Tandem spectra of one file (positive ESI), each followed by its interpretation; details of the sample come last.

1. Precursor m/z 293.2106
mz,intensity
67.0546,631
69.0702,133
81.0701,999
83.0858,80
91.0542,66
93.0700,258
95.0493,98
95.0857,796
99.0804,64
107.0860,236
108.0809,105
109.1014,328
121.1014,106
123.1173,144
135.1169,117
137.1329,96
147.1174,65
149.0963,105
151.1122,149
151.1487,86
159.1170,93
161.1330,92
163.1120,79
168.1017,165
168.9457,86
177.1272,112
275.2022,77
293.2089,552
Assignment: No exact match. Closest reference: FA 17:2;O ([M+H-H2O]+ 265.2162), shifted by +27.9949 (+CO). Ion formula C18H29O3+. The scaffold is a hypothesis. Observed at 330 s.
Peaks: m/z 293.2089 precursor; m/z 177.1272 C12H17O+; m/z 163.1120 C11H15O+; m/z 159.1170 C12H15+; m/z 151.1122 C10H15O+; m/z 149.0963 C10H13O+; m/z 147.1174 C11H15+; m/z 137.1329 C10H17+; m/z 135.1169 C10H15+; m/z 123.1173 C9H15+; m/z 121.1014 C9H13+; m/z 109.1014 C8H13+; m/z 107.0860 C8H11+; m/z 99.0804 C6H11O+; m/z 95.0857 C7H11+; m/z 95.0493 C6H7O+; m/z 93.0700 C7H9+; m/z 91.0542 C7H7+; m/z 83.0858 C6H11+; m/z 81.0701 C6H9+; m/z 69.0702 C5H9+; m/z 67.0546 C5H7+

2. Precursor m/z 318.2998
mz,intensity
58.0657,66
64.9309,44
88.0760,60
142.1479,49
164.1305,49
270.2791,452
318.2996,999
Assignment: The ion is C18H40NO3+. Observed at 342 s.
Peaks: m/z 318.2996 precursor; m/z 270.2791 C17H36NO+; m/z 88.0760 C4H10NO+; m/z 58.0657 C3H8N+

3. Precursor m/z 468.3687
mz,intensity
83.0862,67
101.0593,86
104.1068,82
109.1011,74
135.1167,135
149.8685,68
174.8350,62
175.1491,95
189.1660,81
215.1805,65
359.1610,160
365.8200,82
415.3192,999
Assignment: The ion is C27H50NO5+. Observed at 364 s.
Possible structures for C27H46O5 [M+NH4]+ (probability): CCC1C(O)C2C3CCC(C(C)CCCC(=O)O)C3(C)CC(O)C2C2(C)CCC(O)CC12, p=0.08; CC(CCCC(C)C1CCC2C3C(O)C(O)C4CC(O)CCC4(C)C3CCC12C)C(=O)O, p=0.05; CCCC1C(O)C2C(CC(O)C3(C)C(C(C)CCC(=O)O)CCC23)C2(C)CCC(O)CC12, p=0.05; something else, p=0.82
Peaks: m/z 415.3192 C27H43O3+; m/z 175.1491 C13H19+; m/z 135.1167 C10H15+; m/z 109.1011 C8H13+; m/z 101.0593 C5H9O2+; m/z 83.0862 C6H11+

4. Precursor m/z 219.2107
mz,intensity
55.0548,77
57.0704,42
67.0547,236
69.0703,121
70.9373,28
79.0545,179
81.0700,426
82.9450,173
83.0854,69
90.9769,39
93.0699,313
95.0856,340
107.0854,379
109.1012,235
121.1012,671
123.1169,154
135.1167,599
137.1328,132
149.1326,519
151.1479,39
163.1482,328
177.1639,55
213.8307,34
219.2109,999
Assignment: The ion is C16H27+. Observed at 372 s.
Peaks: m/z 219.2109 precursor; m/z 177.1639 C13H21+; m/z 163.1482 C12H19+; m/z 151.1479 C11H19+; m/z 149.1326 C11H17+; m/z 137.1328 C10H17+; m/z 135.1167 C10H15+; m/z 123.1169 C9H15+; m/z 121.1012 C9H13+; m/z 109.1012 C8H13+; m/z 107.0854 C8H11+; m/z 95.0856 C7H11+; m/z 93.0699 C7H9+; m/z 83.0854 C6H11+; m/z 81.0700 C6H9+; m/z 79.0545 C6H7+; m/z 69.0703 C5H9+; m/z 67.0547 C5H7+; m/z 57.0704 C4H9+; m/z 55.0548 C4H7+

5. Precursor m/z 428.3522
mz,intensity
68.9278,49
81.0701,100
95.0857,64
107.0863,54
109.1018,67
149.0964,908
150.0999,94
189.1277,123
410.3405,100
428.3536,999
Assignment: The ion is C28H46NO2+. Observed at 387 s.
Possible structures for C28H42O2 [M+NH4]+ (probability): beta-Tocotrienol, CC(C)=CCCC(C)=CCCC(C)=CCCC1(C)CCc2c(C)c(O)cc(C)c2O1, p=0.06; CC(C)=CCCC(C)=CCCC(C)=CCC1(C)CCc2c(C)c(O)c(C)c(C)c2O1, p=0.04; something else, p=0.90
Peaks: m/z 428.3536 precursor; m/z 410.3405 C28H44NO+; m/z 189.1277 C13H17O+; m/z 149.0964 C10H13O+; m/z 109.1018 C8H13+; m/z 107.0863 C8H11+; m/z 95.0857 C7H11+; m/z 81.0701 C6H9+

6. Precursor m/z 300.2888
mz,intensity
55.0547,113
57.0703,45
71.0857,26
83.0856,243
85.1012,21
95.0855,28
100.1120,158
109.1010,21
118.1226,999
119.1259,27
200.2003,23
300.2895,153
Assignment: Level 3: related to the [M+H]+ ion of Lauric isopropanolamide, CCCCCCCCCCCC(=O)NCC(C)O, with +C3H6 (+42.0470 Da). Ion C18H38NO2+, neutral C18H37NO2. Most simply C3H6 more (longer chain), position undetermined. The formula is firmer than the structure. Observed at 403 s.
Peaks: m/z 300.2895 precursor; m/z 118.1226 C6H16NO+; m/z 109.1010 C8H13+; m/z 100.1120 C6H14N+; m/z 95.0855 C7H11+; m/z 85.1012 C6H13+; m/z 83.0856 C6H11+; m/z 71.0857 C5H11+; m/z 57.0703 C4H9+

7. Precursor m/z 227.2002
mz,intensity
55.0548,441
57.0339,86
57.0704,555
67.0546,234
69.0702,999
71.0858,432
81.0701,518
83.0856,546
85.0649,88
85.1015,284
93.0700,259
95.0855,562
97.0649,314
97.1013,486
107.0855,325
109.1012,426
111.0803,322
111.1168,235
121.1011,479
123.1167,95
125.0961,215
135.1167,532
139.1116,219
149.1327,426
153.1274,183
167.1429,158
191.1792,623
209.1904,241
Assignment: The ion is C14H27O2+. Observed at 418 s.
Peaks: m/z 209.1904 C14H25O+; m/z 191.1792 C14H23+; m/z 167.1429 C11H19O+; m/z 153.1274 C10H17O+; m/z 149.1327 C11H17+; m/z 139.1116 C9H15O+; m/z 125.0961 C8H13O+; m/z 123.1167 C9H15+; m/z 121.1011 C9H13+; m/z 111.1168 C8H15+; m/z 111.0803 C7H11O+; m/z 109.1012 C8H13+; m/z 107.0855 C8H11+; m/z 97.1013 C7H13+; m/z 97.0649 C6H9O+; m/z 95.0855 C7H11+; m/z 93.0700 C7H9+; m/z 85.1015 C6H13+; m/z 85.0649 C5H9O+; m/z 83.0856 C6H11+; m/z 81.0701 C6H9+; m/z 71.0858 C5H11+; m/z 69.0702 C5H9+; m/z 67.0546 C5H7+; m/z 57.0704 C4H9+; m/z 57.0339 C3H5O+; m/z 55.0548 C4H7+

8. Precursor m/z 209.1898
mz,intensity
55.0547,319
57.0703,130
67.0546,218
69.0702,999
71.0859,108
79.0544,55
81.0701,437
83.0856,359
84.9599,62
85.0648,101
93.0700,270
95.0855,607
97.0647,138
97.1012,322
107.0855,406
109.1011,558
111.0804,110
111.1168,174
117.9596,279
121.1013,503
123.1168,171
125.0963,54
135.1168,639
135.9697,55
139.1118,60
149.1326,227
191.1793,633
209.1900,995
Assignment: The ion is C14H25O+. Class: Fatty Acyls. Observed at 418 s.
Peaks: m/z 209.1900 precursor; m/z 191.1793 C14H23+; m/z 149.1326 C11H17+; m/z 139.1118 C9H15O+; m/z 135.1168 C10H15+; m/z 125.0963 C8H13O+; m/z 123.1168 C9H15+; m/z 121.1013 C9H13+; m/z 111.1168 C8H15+; m/z 111.0804 C7H11O+; m/z 109.1011 C8H13+; m/z 107.0855 C8H11+; m/z 97.1012 C7H13+; m/z 97.0647 C6H9O+; m/z 95.0855 C7H11+; m/z 93.0700 C7H9+; m/z 85.0648 C5H9O+; m/z 83.0856 C6H11+; m/z 81.0701 C6H9+; m/z 79.0544 C6H7+; m/z 71.0859 C5H11+; m/z 69.0702 C5H9+; m/z 67.0546 C5H7+; m/z 57.0703 C4H9+; m/z 55.0547 C4H7+

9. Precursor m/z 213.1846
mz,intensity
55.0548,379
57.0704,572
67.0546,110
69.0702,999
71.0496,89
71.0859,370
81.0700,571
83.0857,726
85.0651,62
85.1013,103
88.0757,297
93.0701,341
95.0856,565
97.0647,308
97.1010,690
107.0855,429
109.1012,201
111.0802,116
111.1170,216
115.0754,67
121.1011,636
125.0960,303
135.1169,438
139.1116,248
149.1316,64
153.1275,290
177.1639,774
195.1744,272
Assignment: The ion is C13H25O2+. Observed at 419 s.
Possible structures (probability): 13-Hydroxytridecanoic acid, O=C(O)CCCCCCCCCCCCO as [M+H-H2O]+, p=0.04; delta-Tridecalactone, CCCCCCCCC1CCCC(=O)O1 as [M+H]+, p=0.04; 8-hydroxytridecanoic acid, CCCCCC(O)CCCCCCC(=O)O as [M+H-H2O]+, p=0.03; something else, p=0.89
Peaks: m/z 195.1744 C13H23O+; m/z 177.1639 C13H21+; m/z 153.1275 C10H17O+; m/z 149.1316 C11H17+; m/z 139.1116 C9H15O+; m/z 135.1169 C10H15+; m/z 125.0960 C8H13O+; m/z 115.0754 C6H11O2+; m/z 111.1170 C8H15+; m/z 111.0802 C7H11O+; m/z 109.1012 C8H13+; m/z 107.0855 C8H11+; m/z 97.1010 C7H13+; m/z 97.0647 C6H9O+; m/z 95.0856 C7H11+; m/z 93.0701 C7H9+; m/z 85.1013 C6H13+; m/z 85.0651 C5H9O+; m/z 83.0857 C6H11+; m/z 81.0700 C6H9+; m/z 71.0859 C5H11+; m/z 71.0496 C4H7O+; m/z 69.0702 C5H9+; m/z 67.0546 C5H7+; m/z 57.0704 C4H9+; m/z 55.0548 C4H7+

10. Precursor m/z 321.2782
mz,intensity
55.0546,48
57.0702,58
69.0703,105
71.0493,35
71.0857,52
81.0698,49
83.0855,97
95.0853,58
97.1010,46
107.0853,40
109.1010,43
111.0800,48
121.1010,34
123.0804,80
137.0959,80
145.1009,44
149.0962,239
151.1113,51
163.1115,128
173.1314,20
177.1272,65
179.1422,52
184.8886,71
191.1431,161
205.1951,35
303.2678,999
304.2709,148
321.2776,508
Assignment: Ion C21H37O2+, likely [M+H]+ of C21H36O2; structure open. Observed at 440 s.
Peaks: m/z 321.2776 precursor; m/z 303.2678 C21H35O+; m/z 191.1431 C13H19O+; m/z 179.1422 C12H19O+; m/z 177.1272 C12H17O+; m/z 163.1115 C11H15O+; m/z 151.1113 C10H15O+; m/z 149.0962 C10H13O+; m/z 145.1009 C11H13+; m/z 137.0959 C9H13O+; m/z 123.0804 C8H11O+; m/z 111.0800 C7H11O+; m/z 109.1010 C8H13+; m/z 107.0853 C8H11+; m/z 97.1010 C7H13+; m/z 95.0853 C7H11+; m/z 83.0855 C6H11+; m/z 81.0698 C6H9+; m/z 71.0857 C5H11+; m/z 69.0703 C5H9+; m/z 57.0702 C4H9+; m/z 55.0546 C4H7+

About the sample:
Organism or sample type: Rattus norvegicus
Acquired on: Q Exactive
Study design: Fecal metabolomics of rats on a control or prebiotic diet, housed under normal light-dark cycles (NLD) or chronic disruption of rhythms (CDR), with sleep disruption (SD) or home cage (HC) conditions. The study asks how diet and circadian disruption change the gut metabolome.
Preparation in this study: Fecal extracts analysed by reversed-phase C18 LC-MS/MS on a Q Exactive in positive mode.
Treatment: control diet
Setting: normal light-dark cycle
Material: feces
Data set: ONR Primary - Rat - fecal
Keywords: ONR, Stool, metabolomics, sleep, GNPS
MassIVE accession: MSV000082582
